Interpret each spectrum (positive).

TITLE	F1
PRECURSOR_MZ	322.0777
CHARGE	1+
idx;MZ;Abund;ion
1;84.0451;928;C4H6NO+
2;102.0556;330;C4H8NO2+
3;130.0503;698;C5H8NO3+
4;174.0401;256;C6H8NO5+
5;176.0378;172;
6;194.0452;560;C9H8NO4+
7;212.0557;912;C9H10NO5+
8;222.0401;298;C10H8NO5+
9;240.0506;819;C10H10NO6+ loss of CH6O4
10;258.0613;1000;C10H12NO7+ loss of CH2O2 + H2O
11;276.0719;677;C10H14NO8+ loss of CH2O2
12;286.0561;370;C11H12NO8+ loss of 2 H2O
13;304.0667;315;C11H14NO9+ loss of H2O
14;322.0769;183;C11H16NO10+ precursor
-> Ion C11H16NO10+, likely [M+H]+ of C11H15NO10; structure open. Class: Carboxylic acids and derivatives. Elutes at 1.2 min.
Structure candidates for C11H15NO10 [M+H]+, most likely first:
- O=C(O)CCC(NC(=O)CC(O)(CC(=O)O)C(=O)O)C(=O)O, p=0.37
- O=C(O)CCC(NC(=O)C(O)(CC(=O)O)CC(=O)O)C(=O)O, p=0.11
- NC(CCC(=O)O)C(=O)OC(CC(=O)O)(CC(=O)O)C(=O)O, p=0.06
- none of these, p=0.46

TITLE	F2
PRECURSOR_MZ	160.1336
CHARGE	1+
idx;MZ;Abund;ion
1;72.0816;31;
2;72.9379;51;
3;90.9483;45;
4;113.9642;446;
5;114.1282;1000;C7H16N+ loss of CH2O2
6;131.9745;162;
7;141.9588;52;
8;160.1335;692;C8H18NO2+ precursor
-> The ion is C8H18NO2+. Class: Carboxylic acids and derivatives. Elutes at 1.3 min.

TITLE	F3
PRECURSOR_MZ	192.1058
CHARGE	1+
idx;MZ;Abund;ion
1;60.0816;165;C3H10N+
2;87.0269;40;C4H7S+
3;128.0193;96;
4;133.0321;1000;C5H9O2S+ loss of C3H9N
5;192.1055;418;C8H18NO2S+ precursor
-> The ion is C8H18NO2S+. Elutes at 1.2 min.
Structure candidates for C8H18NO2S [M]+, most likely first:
- [(1S)-1-carboxy-3-methylsulfanylpropyl]-trimethylazanium, CSCCC(C(=O)O)[N+](C)(C)C, p=0.30
- none of these, p=0.70

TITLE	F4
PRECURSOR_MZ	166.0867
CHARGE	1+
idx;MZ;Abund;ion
1;103.0547;19;C8H7+ loss of CH5NO2
2;110.0607;8;
3;120.0813;199;C8H10N+ loss of CH2O2
4;121.0653;19;C8H9O+ loss of CH3NO
5;125.0475;38;C6H7NO2+•
6;130.0654;16;C9H8N+ loss of 2 H2O
7;131.0495;14;C9H7O+ loss of H2O + NH3
8;138.0553;221;C7H8NO2+ loss of C2H4
9;142.9675;36;
10;142.9792;7;
11;148.0760;160;C9H10NO+ loss of H2O
12;149.0602;20;C9H9O2+ loss of NH3
13;151.0632;23;C8H9NO2+•
14;166.0866;1000;C9H12NO2+ precursor
-> Ion C9H12NO2+, likely [M+H]+ of C9H11NO2; structure open. Elutes at 1.4 min.

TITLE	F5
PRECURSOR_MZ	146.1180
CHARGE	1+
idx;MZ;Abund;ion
1;81.0342;79;
2;82.0658;38;
3;83.0499;56;C5H7O+ loss of C2H9NO
4;100.0763;34;
5;100.1127;1000;C6H14N+ loss of CH2O2
6;110.0606;67;
7;111.0446;87;
8;128.0710;130;
9;129.0550;70;
10;146.1178;138;C7H16NO2+ precursor
-> The ion is C7H16NO2+. Elutes at 1.2 min.

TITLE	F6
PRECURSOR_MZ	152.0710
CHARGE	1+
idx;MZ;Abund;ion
1;59.0500;19;
2;106.0657;86;C7H8N+ loss of CH2O2
3;107.0497;404;C7H7O+ loss of CH3NO
4;109.0290;31;C6H5O2+ loss of C2H5N
5;124.0760;17;
6;134.0604;100;C8H8NO+ loss of H2O
7;135.0444;569;C8H7O2+ loss of NH3
8;152.0709;1000;C8H10NO2+ precursor
-> The ion is C8H10NO2+. Elutes at 1.2 min.
Structure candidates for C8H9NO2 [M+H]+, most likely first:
- 2-Phenoxyacetamide, NC(=O)COc1ccccc1, p=0.14
- phenyl 2-aminoacetate, NCC(=O)Oc1ccccc1, p=0.03
- none of these, p=0.83

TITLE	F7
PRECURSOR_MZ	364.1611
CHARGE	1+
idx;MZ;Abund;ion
1;85.0291;146;C4H5O2+
2;121.0653;104;C8H9O+
3;123.0445;413;C7H7O2+
4;127.0392;50;C6H7O3+
5;145.0498;98;C6H9O4+
6;149.0601;1000;C9H9O2+
7;167.0706;333;C9H11O3+
8;180.0871;69;C6H14NO5+
9;202.1075;40;
10;275.0928;30;
11;347.1336;48;C15H23O9+ loss of NH3
12;364.1614;96;C15H26NO9+ precursor
-> Ion C15H26NO9+, likely [M+NH4]+ of C15H22O9; structure open. Elutes at 1.9 min.

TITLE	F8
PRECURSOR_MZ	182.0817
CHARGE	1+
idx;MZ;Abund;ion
1;119.0496;142;C8H7O+ loss of CH5NO2
2;123.0445;272;C7H7O2+ loss of C2H5NO
3;136.0760;1000;C8H10NO+ loss of CH2O2
4;147.0443;185;C9H7O2+ loss of H2O + NH3
5;165.0549;629;C9H9O3+ loss of NH3
6;182.0816;87;C9H12NO3+ precursor
-> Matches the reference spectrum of Tyrosine. Formula C9H11NO3, ion [M+H]+, structure NC(Cc1ccc(O)cc1)C(=O)O. (Organic acids and derivatives / Carboxylic acids and derivatives). Elutes at 1.1 min.

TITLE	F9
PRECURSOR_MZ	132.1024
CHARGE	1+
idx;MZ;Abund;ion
1;72.0816;81;C4H10N+ loss of C2H4O2
2;72.9380;83;
3;86.0608;32;
4;86.0971;1000;C5H12N+ loss of CH2O2
5;88.0049;74;
6;88.0764;31;
7;89.0027;230;
8;90.9484;33;
9;97.0102;53;
10;98.0079;110;
11;100.0147;37;
12;113.9642;83;
13;117.9599;34;
14;132.1022;50;C6H14NO2+ precursor
-> Ion C6H14NO2+, likely [M+H]+ of C6H13NO2; structure open. Class: Carboxylic acids and derivatives. Elutes at 1.3 min.
Structure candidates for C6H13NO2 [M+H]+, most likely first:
- Leucine, CC(C)CC(N)C(=O)O, p=0.13
- Isoleucine, CCC(C)C(N)C(=O)O, p=0.06
- Norleucine, CCCCC(N)C(=O)O, p=0.04
- none of these, p=0.77

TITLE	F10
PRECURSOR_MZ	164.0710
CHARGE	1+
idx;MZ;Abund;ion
1;100.0249;26;
2;108.0812;65;C7H10N+ loss of C2O2
3;118.0655;45;C8H8N+ loss of CH2O2
4;132.0097;45;
5;136.0760;792;C8H10NO+ loss of CO
6;139.9823;34;
7;140.9822;104;
8;146.0607;39;C9H8NO+ loss of H2O
9;146.0812;82;
10;164.0708;1000;C9H10NO2+ precursor
-> The ion is C9H10NO2+. Elutes at 1.4 min.

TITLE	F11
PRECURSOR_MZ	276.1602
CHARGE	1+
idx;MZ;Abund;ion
1;113.0966;135;C7H13O+
2;113.9641;293;
3;115.0546;883;C9H7+
4;153.0704;114;
5;155.0857;183;C12H11+
6;160.0476;180;
7;171.0806;106;C12H11O+
8;181.0652;154;C13H9O+ loss of C3H13NO2
9;185.0963;541;C13H13O+ loss of C3H9NO2
10;189.0908;130;C12H13O2+ loss of C4H9NO
11;199.0757;223;C13H11O2+ loss of C3H11NO
12;211.9308;242;
13;213.0915;297;C14H13O2+ loss of C2H9NO
14;231.1020;1000;C14H15O3+ loss of C2H7N
-> The ion is C16H22NO3+. Elutes at 1.8 min.

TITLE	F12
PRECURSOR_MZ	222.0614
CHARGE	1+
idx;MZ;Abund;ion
1;95.0132;40;
2;97.0290;129;C5H5O2+
3;113.0238;759;C5H5O3+
4;121.0652;81;
5;139.9634;148;
6;141.0184;136;C6H5O4+ loss of CH7NO3
7;143.0342;966;C6H7O4+ loss of CH5NO3
8;157.9739;149;
9;169.0135;1000;C7H5O5+ loss of 2 H2O + NH3
10;177.0950;42;
11;181.0085;142;
12;187.0238;415;C7H7O6+ loss of H2O + NH3
13;198.9782;110;
14;222.0609;770;C7H12NO7+ precursor
-> Ion C7H12NO7+, likely [M+NH4]+ of C7H8O7; structure open. Elutes at 1.2 min.

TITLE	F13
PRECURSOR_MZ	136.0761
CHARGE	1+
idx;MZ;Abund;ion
1;91.0549;817;C7H7+ loss of CH3NO
2;118.0658;34;C8H8N+ loss of H2O
3;119.0496;630;C8H7O+ loss of NH3
4;136.0761;1000;C8H10NO+ precursor
-> The ion is C8H10NO+. May be an in-source fragment. Elutes at 1.2 min.

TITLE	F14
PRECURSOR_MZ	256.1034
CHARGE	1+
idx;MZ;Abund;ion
1;85.0290;122;C4H5O2+
2;114.0553;135;
3;115.0393;153;C5H7O3+
4;124.0396;1000;
5;129.0184;112;C5H5O4+
6;133.0497;109;C5H9O4+
7;143.0340;131;C6H7O4+
8;145.0497;69;C6H9O4+
9;155.0816;357;
10;157.0133;86;C6H5O5+ loss of C2H13NO3
11;161.0445;188;C6H9O5+ loss of C2H9NO3
12;171.0289;75;C7H7O5+ loss of CH11NO3
13;189.0395;451;C7H9O6+ loss of CH9NO2
14;203.0551;223;C8H11O6+ loss of 2 H2O + NH3
-> The ion is C8H18NO8+. Elutes at 1.1 min.

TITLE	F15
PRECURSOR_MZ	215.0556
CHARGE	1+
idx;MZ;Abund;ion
1;61.0292;244;C2H5O2+
2;70.0659;93;
3;72.0815;49;
4;95.0497;48;C6H7O+
5;109.0288;110;C6H5O2+
6;123.0444;250;C7H7O2+ loss of C2H4O4
7;133.0291;93;C8H5O2+ loss of CH6O4
8;137.0235;119;C7H5O3+ loss of C2H6O3
9;151.0392;863;C8H7O3+ loss of CH2O2 + H2O
10;155.0341;1000;C7H7O4+ loss of C2H4O2
11;159.9809;58;
12;169.0499;258;C8H9O4+ loss of CH2O2
13;197.0448;437;C9H9O5+ loss of H2O
14;215.0552;985;C9H11O6+ precursor
-> Ion C9H11O6+, likely [M+H]+ of C9H10O6; structure open. Elutes at 1.3 min.

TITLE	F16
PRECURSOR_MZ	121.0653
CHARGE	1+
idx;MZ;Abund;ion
1;61.0404;16;
2;77.0393;13;C6H5+ loss of C2H4O
3;84.9604;17;
4;91.0549;159;C7H7+ loss of CH2O
5;93.0705;317;C7H9+ loss of CO
6;95.0498;87;C6H7O+ loss of C2H2
7;103.0548;207;C8H7+ loss of H2O
8;105.0453;18;
9;121.0652;1000;C8H9O+ precursor
-> The ion is C8H9O+. Elutes at 1.1 min.

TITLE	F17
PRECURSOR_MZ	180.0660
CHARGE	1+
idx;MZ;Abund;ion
1;56.9656;113;
2;97.9919;118;
3;106.0654;32;C7H8N+ loss of C2H2O3
4;116.0024;46;
5;122.0605;76;C7H8NO+ loss of C2H2O2
6;124.0760;27;
7;134.0604;341;C8H8NO+ loss of CH2O2
8;134.0967;35;
9;149.0474;45;
10;150.0553;751;C8H8NO2+ loss of CH2O
11;152.0708;210;C8H10NO2+ loss of CO
12;162.0551;126;C9H8NO2+ loss of H2O
13;162.0759;36;
14;180.0658;1000;C9H10NO3+ precursor
-> Ion C9H10NO3+, likely [M+H]+ of C9H9NO3; structure open. Elutes at 1.9 min.

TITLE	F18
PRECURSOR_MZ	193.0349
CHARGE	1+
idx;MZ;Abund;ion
1;83.0134;158;C4H3O2+
2;101.0239;1000;C4H5O3+ loss of C2H4O4
3;129.0186;572;C5H5O4+ loss of CH2O2 + H2O
4;147.0291;33;
5;157.0134;304;C6H5O5+ loss of 2 H2O
6;175.0240;134;C6H7O6+ loss of H2O
-> Ion C6H9O7+, likely [M+H]+ of C6H8O7; structure open. Class: Carboxylic acids and derivatives. Elutes at 1.1 min.
Structure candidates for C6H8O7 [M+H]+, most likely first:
- 3-hydroxypropane-1,1,3-tricarboxylic acid, O=C(O)C(O)CC(C(=O)O)C(=O)O, p=0.12
- Isocitric acid, O=C(O)CC(C(=O)O)C(O)C(=O)O, p=0.12
- 2-(formyloxymethyl)-3-hydroxybutanedioic acid, O=COCC(C(=O)O)C(O)C(=O)O, p=0.07
- Citric acid, O=C(O)CC(O)(CC(=O)O)C(=O)O, p=0.07
- 5-dehydro-4-deoxy-glucaric acid, O=C(O)C(=O)CC(O)C(O)C(=O)O, p=0.06
- none of these, p=0.56

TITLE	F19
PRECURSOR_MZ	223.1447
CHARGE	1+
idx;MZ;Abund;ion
1;74.0972;1000;C4H12N+
2;150.0554;139;C8H8NO2+ loss of C4H11N
-> The ion is C12H19N2O2+. Elutes at 1.4 min.

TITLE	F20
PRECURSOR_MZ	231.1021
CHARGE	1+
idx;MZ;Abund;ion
1;115.0547;1000;C9H7+
2;128.9512;246;
3;129.0703;172;C10H9+
4;146.9616;130;
5;153.0702;324;C12H9+ loss of C2H6O3
6;155.0858;280;C12H11+ loss of C2H4O3
7;158.9616;182;
8;171.0809;132;C12H11O+ loss of C2H4O2
9;176.9724;82;
10;181.0651;299;C13H9O+ loss of CH6O2
11;185.0965;635;C13H13O+ loss of CH2O2
12;199.0757;171;C13H11O2+ loss of CH4O
13;213.0914;199;C14H13O2+ loss of H2O
14;231.1022;212;C14H15O3+ precursor
-> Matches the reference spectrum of Kawain. Formula C14H14O3, ion [M+H]+, structure COC1=CC(=O)OC(C=Cc2ccccc2)C1. Compound class: Kavalactones. Elutes at 1.6 min.

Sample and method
Organism or sample type: Piper betle
MS platform: Q Exactive
Study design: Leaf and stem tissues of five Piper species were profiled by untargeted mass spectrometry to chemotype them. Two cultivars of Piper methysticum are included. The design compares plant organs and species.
Material: leaf
Project: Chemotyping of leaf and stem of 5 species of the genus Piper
